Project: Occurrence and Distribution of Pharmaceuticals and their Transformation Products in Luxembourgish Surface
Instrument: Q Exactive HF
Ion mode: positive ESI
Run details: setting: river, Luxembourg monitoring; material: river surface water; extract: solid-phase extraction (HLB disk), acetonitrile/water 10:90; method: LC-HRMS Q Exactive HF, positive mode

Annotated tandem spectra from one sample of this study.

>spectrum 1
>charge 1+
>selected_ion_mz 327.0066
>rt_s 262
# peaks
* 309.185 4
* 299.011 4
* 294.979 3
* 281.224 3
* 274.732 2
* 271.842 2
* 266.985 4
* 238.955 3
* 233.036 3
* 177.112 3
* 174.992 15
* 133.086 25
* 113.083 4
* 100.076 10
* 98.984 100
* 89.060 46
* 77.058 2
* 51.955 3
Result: Ion formula C9H19Cl3O4P+; adduct and structure open.
Structure candidates for C9H18Cl3O4P [M+H]+, most likely first: Tris(1-chloro-2-propyl)phosphate, CC(CCl)OP(=O)(OC(C)CCl)OC(C)CCl: 28% | bis(1-chloropropan-2-yl) 2-chloropropyl phosphate, CC(Cl)COP(=O)(OC(C)CCl)OC(C)CCl: 5% | Tris(2-chloropropyl) phosphate, CC(Cl)COP(=O)(OCC(C)Cl)OCC(C)Cl: 4% | something else: 63%

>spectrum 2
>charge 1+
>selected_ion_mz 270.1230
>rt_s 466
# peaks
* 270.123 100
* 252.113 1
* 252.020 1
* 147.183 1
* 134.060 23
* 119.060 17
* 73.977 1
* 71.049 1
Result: Ion C15H16N3O2+, likely [M+H]+ of C15H15N3O2; structure open.
Peaks: 270.123: C15H16N3O2+ precursor | 252.113: C15H14N3O+ | 134.060: C8H8NO+ | 119.060: C7H7N2+

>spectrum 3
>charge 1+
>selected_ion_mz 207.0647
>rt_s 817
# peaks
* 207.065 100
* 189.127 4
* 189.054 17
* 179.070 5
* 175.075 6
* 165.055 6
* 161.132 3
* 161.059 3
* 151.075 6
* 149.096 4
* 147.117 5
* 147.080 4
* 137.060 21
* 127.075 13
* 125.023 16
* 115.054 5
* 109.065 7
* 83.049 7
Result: Ion formula C11H11O4+; adduct and structure open.
Peaks: 207.065: C11H11O4+ precursor | 189.054: C11H9O3+ | 179.070: C10H11O3+ | 165.055: C9H9O3+ | 161.059: C10H9O2+ | 151.075: C9H11O2+ | 137.060: C8H9O2+ | 125.023: C6H5O3+ | 115.054: C9H7+ | 109.065: C7H9O+ | 83.049: C5H7O+

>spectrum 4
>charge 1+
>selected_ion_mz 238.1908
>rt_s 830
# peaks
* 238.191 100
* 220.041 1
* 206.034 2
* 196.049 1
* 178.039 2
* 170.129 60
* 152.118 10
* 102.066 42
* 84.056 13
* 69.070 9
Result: Ion C13H24N3O+, likely [M+H]+ of C13H23N3O; structure open.
Peaks: 238.191: C13H24N3O+ precursor | 170.129: C8H16N3O+ | 152.118: C8H14N3+ | 102.066: C3H8N3O+ | 84.056: C3H6N3+ | 69.070: C5H9+

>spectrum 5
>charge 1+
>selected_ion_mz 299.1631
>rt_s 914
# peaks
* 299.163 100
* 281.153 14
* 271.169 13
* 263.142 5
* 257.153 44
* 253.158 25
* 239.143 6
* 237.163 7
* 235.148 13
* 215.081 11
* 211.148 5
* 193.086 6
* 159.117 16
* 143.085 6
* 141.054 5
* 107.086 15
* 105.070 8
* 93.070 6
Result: Ion formula C19H23O3+; adduct and structure open.
Peaks: 299.163: C19H23O3+ precursor | 281.153: C19H21O2+ | 271.169: C18H23O2+ | 263.142: C19H19O+ | 257.153: C17H21O2+ | 253.158: C18H21O+ | 239.143: C17H19O+ | 237.163: C18H21+ | 235.148: C18H19+ | 211.148: C16H19+ | 193.086: C11H13O3+ | 159.117: C12H15+ | 143.085: C11H11+ | 141.054: C7H9O3+ | 107.086: C8H11+ | 105.070: C8H9+ | 93.070: C7H9+

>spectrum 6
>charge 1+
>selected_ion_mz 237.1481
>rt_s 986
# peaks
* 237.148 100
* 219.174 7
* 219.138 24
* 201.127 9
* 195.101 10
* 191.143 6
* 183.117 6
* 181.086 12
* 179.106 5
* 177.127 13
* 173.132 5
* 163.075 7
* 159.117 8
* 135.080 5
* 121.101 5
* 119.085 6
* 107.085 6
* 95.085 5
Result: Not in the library, but it fragments like parthenolide (C=C1C(=O)OC2C1CCC(C)=CCCC1(C)OC21) offset by -12.0000 = -C. Likely C14H20O3, observed as [M+H]+. The scaffold is a hypothesis.
Peaks: 237.148: C14H21O3+ precursor | 219.138: C14H19O2+ | 201.127: C14H17O+ | 191.143: C13H19O+ | 183.117: C14H15+ | 179.106: C11H15O2+ | 177.127: C12H17O+ | 173.132: C13H17+ | 163.075: C10H11O2+ | 159.117: C12H15+ | 135.080: C9H11O+ | 121.101: C9H13+ | 119.085: C9H11+ | 107.085: C8H11+ | 95.085: C7H11+

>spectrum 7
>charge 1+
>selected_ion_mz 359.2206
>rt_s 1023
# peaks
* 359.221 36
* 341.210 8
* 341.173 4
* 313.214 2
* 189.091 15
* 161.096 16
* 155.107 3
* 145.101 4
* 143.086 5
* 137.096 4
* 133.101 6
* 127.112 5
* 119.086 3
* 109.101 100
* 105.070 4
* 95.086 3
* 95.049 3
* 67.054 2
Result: Ion formula C22H31O4+; adduct and structure open.
Peaks: 359.221: C22H31O4+ precursor | 341.210: C22H29O3+ | 189.091: C12H13O2+ | 161.096: C11H13O+ | 143.086: C11H11+ | 137.096: C9H13O+ | 133.101: C10H13+ | 127.112: C8H15O+ | 109.101: C8H13+

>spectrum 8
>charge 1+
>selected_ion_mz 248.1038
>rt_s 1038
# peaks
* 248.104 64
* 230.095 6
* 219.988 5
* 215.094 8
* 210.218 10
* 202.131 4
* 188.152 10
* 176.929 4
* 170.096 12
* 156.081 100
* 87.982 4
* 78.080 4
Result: Ion C15H15NNaO+, likely [M+Na]+ of C15H15NO; structure open. This ion alone may not settle the call.
Peaks: 248.104: C15H15NNaO+ precursor | 230.095: C15H13NNa+ | 170.096: C12H12N+ | 156.081: C11H10N+

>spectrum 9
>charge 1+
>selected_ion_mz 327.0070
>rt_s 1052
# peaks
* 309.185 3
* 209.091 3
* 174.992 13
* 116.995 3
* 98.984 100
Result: Ion formula C9H19Cl3O4P+; adduct and structure open. Class: Organic phosphoric acids and derivatives.
Structure candidates for C9H18Cl3O4P [M+H]+, most likely first: Tris(1-chloro-2-propyl)phosphate, CC(CCl)OP(=O)(OC(C)CCl)OC(C)CCl: 28% | bis(1-chloropropan-2-yl) 2-chloropropyl phosphate, CC(Cl)COP(=O)(OC(C)CCl)OC(C)CCl: 5% | Tris(2-chloropropyl) phosphate, CC(Cl)COP(=O)(OCC(C)Cl)OCC(C)Cl: 4% | something else: 63%

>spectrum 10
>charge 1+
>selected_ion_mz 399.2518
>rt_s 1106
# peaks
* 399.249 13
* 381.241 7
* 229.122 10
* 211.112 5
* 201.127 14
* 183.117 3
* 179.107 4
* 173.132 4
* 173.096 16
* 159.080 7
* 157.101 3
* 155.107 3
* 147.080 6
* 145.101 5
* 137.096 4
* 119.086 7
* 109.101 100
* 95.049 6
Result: Ion C25H35O4+, likely [M+H]+ of C25H34O4; structure open.
Structure candidates for C25H34O4 [M+H]+, most likely first: Apo-12a(2)-fucoxanthinal, CC(C=O)=CC=CC=C(C)C=CC=C(C)C(=O)CC12OC1(C)CC(O)CC2(C)C: 30% | CC(C=O)=CC=CC=C(C)C=CC=C(C)C(O)=CC(=O)C1(C)CC(O)CC1(C)C: 17% | something else: 53%
Peaks: 399.249: C25H35O4+ precursor | 381.241: C25H33O3+ | 229.122: C15H17O2+ | 211.112: C15H15O+ | 201.127: C14H17O+ | 173.132: C13H17+ | 173.096: C12H13O+ | 159.080: C11H11O+ | 147.080: C10H11O+ | 145.101: C11H13+ | 119.086: C9H11+ | 109.101: C8H13+ | 95.049: C6H7O+

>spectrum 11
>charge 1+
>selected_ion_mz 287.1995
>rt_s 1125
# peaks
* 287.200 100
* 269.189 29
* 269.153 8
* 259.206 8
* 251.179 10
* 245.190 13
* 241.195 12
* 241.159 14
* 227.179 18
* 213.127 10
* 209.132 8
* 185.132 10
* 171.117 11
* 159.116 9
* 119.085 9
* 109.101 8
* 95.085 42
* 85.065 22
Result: Ion formula C19H27O2+; adduct and structure open.
Peaks: 287.200: C19H27O2+ precursor | 269.189: C19H25O+ | 259.206: C18H27O+ | 251.179: C19H23+ | 245.190: C17H25O+ | 241.195: C18H25+ | 241.159: C17H21O+ | 227.179: C17H23+ | 213.127: C15H17O+ | 209.132: C16H17+ | 185.132: C14H17+ | 171.117: C13H15+ | 159.116: C12H15+ | 119.085: C9H11+ | 109.101: C8H13+ | 95.085: C7H11+ | 85.065: C5H9O+

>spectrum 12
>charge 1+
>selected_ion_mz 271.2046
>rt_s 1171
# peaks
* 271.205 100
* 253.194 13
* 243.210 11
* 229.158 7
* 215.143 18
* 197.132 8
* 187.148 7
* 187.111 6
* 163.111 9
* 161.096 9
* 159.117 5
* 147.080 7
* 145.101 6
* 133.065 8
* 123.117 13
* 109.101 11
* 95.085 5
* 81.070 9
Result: Ion formula C19H27O+; adduct and structure open.
Peaks: 271.205: C19H27O+ precursor | 253.194: C19H25+ | 243.210: C18H27+ | 229.158: C16H21O+ | 215.143: C15H19O+ | 197.132: C15H17+ | 187.148: C14H19+ | 187.111: C13H15O+ | 163.111: C11H15O+ | 161.096: C11H13O+ | 159.117: C12H15+ | 147.080: C10H11O+ | 145.101: C11H13+ | 133.065: C9H9O+ | 123.117: C9H15+ | 109.101: C8H13+ | 95.085: C7H11+ | 81.070: C6H9+

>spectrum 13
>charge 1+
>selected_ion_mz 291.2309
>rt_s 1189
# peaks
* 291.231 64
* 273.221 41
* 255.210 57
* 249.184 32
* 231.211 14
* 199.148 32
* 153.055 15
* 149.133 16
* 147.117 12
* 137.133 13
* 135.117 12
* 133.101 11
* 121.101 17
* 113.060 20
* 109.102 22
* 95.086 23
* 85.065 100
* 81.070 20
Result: Ion C19H31O2+, likely [M+H]+ of C19H30O2; structure open.
Peaks: 291.231: C19H31O2+ precursor | 273.221: C19H29O+ | 255.210: C19H27+ | 249.184: C16H25O2+ | 231.211: C17H27+ | 149.133: C11H17+ | 147.117: C11H15+ | 137.133: C10H17+ | 135.117: C10H15+ | 133.101: C10H13+ | 121.101: C9H13+ | 113.060: C6H9O2+ | 109.102: C8H13+ | 95.086: C7H11+ | 85.065: C5H9O+ | 81.070: C6H9+

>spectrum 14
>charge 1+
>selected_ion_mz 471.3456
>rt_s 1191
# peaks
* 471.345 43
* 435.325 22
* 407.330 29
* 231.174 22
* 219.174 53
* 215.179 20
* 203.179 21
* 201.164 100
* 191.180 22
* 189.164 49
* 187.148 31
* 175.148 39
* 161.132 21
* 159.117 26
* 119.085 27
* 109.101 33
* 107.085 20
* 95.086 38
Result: Ion formula C30H47O4+; adduct and structure open. Class: Prenol lipids.
Peaks: 471.345: C30H47O4+ precursor | 435.325: C30H43O2+ | 407.330: C29H43O+ | 231.174: C16H23O+ | 219.174: C15H23O+ | 215.179: C16H23+ | 203.179: C15H23+ | 201.164: C15H21+ | 191.180: C14H23+ | 189.164: C14H21+ | 187.148: C14H19+ | 175.148: C13H19+ | 161.132: C12H17+ | 159.117: C12H15+ | 119.085: C9H11+ | 109.101: C8H13+ | 107.085: C8H11+ | 95.086: C7H11+

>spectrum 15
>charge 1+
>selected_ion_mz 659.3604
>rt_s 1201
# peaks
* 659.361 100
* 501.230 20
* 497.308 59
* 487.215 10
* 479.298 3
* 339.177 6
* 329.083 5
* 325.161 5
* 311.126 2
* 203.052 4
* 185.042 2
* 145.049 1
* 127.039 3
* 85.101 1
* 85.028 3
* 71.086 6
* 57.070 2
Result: Ion C31H56NaO13+, likely [M+Na]+ of C31H56O13; structure open. Class: Saccharolipids.
Peaks: 659.361: C31H56NaO13+ precursor | 501.230: C22H38NaO11+ | 497.308: C25H46NaO8+ | 487.215: C21H36NaO11+ | 479.298: C25H44NaO7+ | 339.177: C16H28NaO6+ | 329.083: C12H18NaO9+ | 325.161: C15H26NaO6+ | 203.052: C6H12NaO6+ | 127.039: C6H7O3+ | 85.028: C4H5O2+ | 71.086: C5H11+

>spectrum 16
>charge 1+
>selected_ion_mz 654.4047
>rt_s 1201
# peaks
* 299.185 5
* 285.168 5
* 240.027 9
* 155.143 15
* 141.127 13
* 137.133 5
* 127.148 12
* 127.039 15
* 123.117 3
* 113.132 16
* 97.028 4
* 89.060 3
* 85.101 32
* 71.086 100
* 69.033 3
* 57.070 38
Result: Ion C31H60NO13+, likely [M+NH4]+ of C31H56O13; structure open. Class: Saccharolipids.
Peaks: 299.185: C16H27O5+ | 285.168: C15H25O5+ | 155.143: C10H19O+ | 141.127: C9H17O+ | 137.133: C10H17+ | 127.148: C9H19+ | 127.039: C6H7O3+ | 113.132: C8H17+ | 85.101: C6H13+ | 71.086: C5H11+ | 57.070: C4H9+

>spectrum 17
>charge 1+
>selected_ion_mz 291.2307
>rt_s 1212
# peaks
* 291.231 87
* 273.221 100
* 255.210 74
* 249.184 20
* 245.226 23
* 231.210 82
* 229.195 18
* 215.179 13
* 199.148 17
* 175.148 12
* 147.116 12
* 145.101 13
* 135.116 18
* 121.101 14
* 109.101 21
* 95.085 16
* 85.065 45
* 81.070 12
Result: Ion formula C19H31O2+; adduct and structure open.
Structure candidates for C19H30O2 [M+H]+, most likely first: androst-5-en-3beta,17beta-diol, CC12CCC(O)CC1=CCC1C2CCC2(C)C(O)CCC12: 15% | CC12CCC3C(CCC4CCCCC43C)C1CC(=O)OC2: 9% | CC12CCC3C(CCC4CCCCC43C)C1C(O)CC2=O: 4% | something else: 72%
Peaks: 291.231: C19H31O2+ precursor | 273.221: C19H29O+ | 255.210: C19H27+ | 249.184: C16H25O2+ | 245.226: C18H29+ | 231.210: C17H27+ | 229.195: C17H25+ | 215.179: C16H23+ | 175.148: C13H19+ | 147.116: C11H15+ | 145.101: C11H13+ | 135.116: C10H15+ | 121.101: C9H13+ | 109.101: C8H13+ | 95.085: C7H11+ | 85.065: C5H9O+ | 81.070: C6H9+

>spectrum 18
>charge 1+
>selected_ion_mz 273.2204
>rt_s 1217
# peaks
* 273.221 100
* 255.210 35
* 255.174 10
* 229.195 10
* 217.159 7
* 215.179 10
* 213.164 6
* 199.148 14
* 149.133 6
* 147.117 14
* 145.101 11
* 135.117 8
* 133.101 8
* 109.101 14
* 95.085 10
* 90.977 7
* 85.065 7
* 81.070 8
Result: Ion formula C19H29O+; adduct and structure open.
Peaks: 273.221: C19H29O+ precursor | 255.210: C19H27+ | 229.195: C17H25+ | 217.159: C15H21O+ | 215.179: C16H23+ | 213.164: C16H21+ | 199.148: C15H19+ | 149.133: C11H17+ | 147.117: C11H15+ | 145.101: C11H13+ | 135.117: C10H15+ | 133.101: C10H13+ | 109.101: C8H13+ | 95.085: C7H11+ | 85.065: C5H9O+ | 81.070: C6H9+

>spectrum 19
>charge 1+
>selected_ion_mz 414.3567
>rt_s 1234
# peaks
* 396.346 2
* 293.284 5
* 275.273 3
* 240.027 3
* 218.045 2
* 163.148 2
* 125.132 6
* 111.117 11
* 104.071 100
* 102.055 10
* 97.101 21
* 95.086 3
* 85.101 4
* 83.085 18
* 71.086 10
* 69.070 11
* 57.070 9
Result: Ion formula C24H48NO4+; adduct and structure open. Class: Carboxylic acids and derivatives.
Peaks: 293.284: C20H37O+ | 125.132: C9H17+ | 111.117: C8H15+ | 104.071: C4H10NO2+ | 102.055: C4H8NO2+ | 97.101: C7H13+ | 85.101: C6H13+ | 83.085: C6H11+ | 71.086: C5H11+ | 69.070: C5H9+ | 57.070: C4H9+

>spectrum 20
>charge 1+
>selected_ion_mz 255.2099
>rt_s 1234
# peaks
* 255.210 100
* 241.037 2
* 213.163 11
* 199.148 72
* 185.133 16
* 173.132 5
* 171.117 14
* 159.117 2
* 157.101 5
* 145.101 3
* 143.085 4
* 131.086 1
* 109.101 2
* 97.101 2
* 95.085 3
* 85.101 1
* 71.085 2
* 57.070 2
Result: Ion formula C19H27+; adduct and structure open.
Structure candidates, most likely first: CC(C)c1ccc2c(c1)C(O)C1C(C)(C)CCCC21C as [M+H-H2O]+: 17% | 4,5,5,8,8-pentamethyl-1,2,3,4,6,7-hexahydroanthracen-1-ol, CC1CCC(O)c2cc3c(cc21)C(C)(C)CCC3(C)C as [M+H-H2O]+: 8% | 1,1,4a-trimethyl-7-propan-2-yl-3,4-dihydro-2H-fluorene, CC(C)c1ccc2c(c1)C=C1C(C)(C)CCCC12C as [M+H]+: 3% | something else: 72%
Peaks: 255.210: C19H27+ precursor | 213.163: C16H21+ | 199.148: C15H19+ | 185.133: C14H17+ | 173.132: C13H17+ | 171.117: C13H15+ | 157.101: C12H13+ | 145.101: C11H13+ | 143.085: C11H11+ | 95.085: C7H11+

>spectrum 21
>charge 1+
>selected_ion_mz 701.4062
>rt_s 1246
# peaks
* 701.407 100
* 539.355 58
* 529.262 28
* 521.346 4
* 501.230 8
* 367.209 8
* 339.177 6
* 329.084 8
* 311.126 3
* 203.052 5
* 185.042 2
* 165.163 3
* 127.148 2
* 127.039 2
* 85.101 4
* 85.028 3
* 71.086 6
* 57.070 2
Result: Ion C34H62NaO13+, likely [M+Na]+ of C34H62O13; structure open.
Peaks: 701.407: C34H62NaO13+ precursor | 539.355: C28H52NaO8+ | 529.262: C24H42NaO11+ | 521.346: C28H50NaO7+ | 501.230: C22H38NaO11+ | 367.209: C18H32NaO6+ | 339.177: C16H28NaO6+ | 329.084: C12H18NaO9+ | 203.052: C6H12NaO6+ | 165.163: C12H21+ | 85.101: C6H13+ | 85.028: C4H5O2+ | 71.086: C5H11+

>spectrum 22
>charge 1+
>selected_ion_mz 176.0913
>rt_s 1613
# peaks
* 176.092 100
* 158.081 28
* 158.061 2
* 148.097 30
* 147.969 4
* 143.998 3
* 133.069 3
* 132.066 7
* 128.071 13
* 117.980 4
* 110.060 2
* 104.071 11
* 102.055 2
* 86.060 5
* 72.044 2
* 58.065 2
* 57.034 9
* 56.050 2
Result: Ion C7H14NO4+, likely [M+H]+ of C7H13NO4; structure open.
Structure candidates for C7H13NO4 [M+H]+, most likely first: O=C1OCCC1NC(CO)CO (in silico): 9% | 4-(2,3-dihydroxypropyl)morpholin-3-one, O=C1COCCN1CC(O)CO: 4% | O=CCCN(C=O)C(CO)CO (in silico): 3% | something else: 84%
Peaks: 176.092: C7H14NO4+ precursor | 158.081: C7H12NO3+ | 148.097: C6H14NO3+ | 132.066: C5H10NO3+ | 128.071: C6H10NO2+ | 110.060: C6H8NO+ | 104.071: C4H10NO2+ | 102.055: C4H8NO2+ | 86.060: C4H8NO+ | 72.044: C3H6NO+ | 58.065: C3H8N+ | 57.034: C3H5O+ | 56.050: C3H6N+
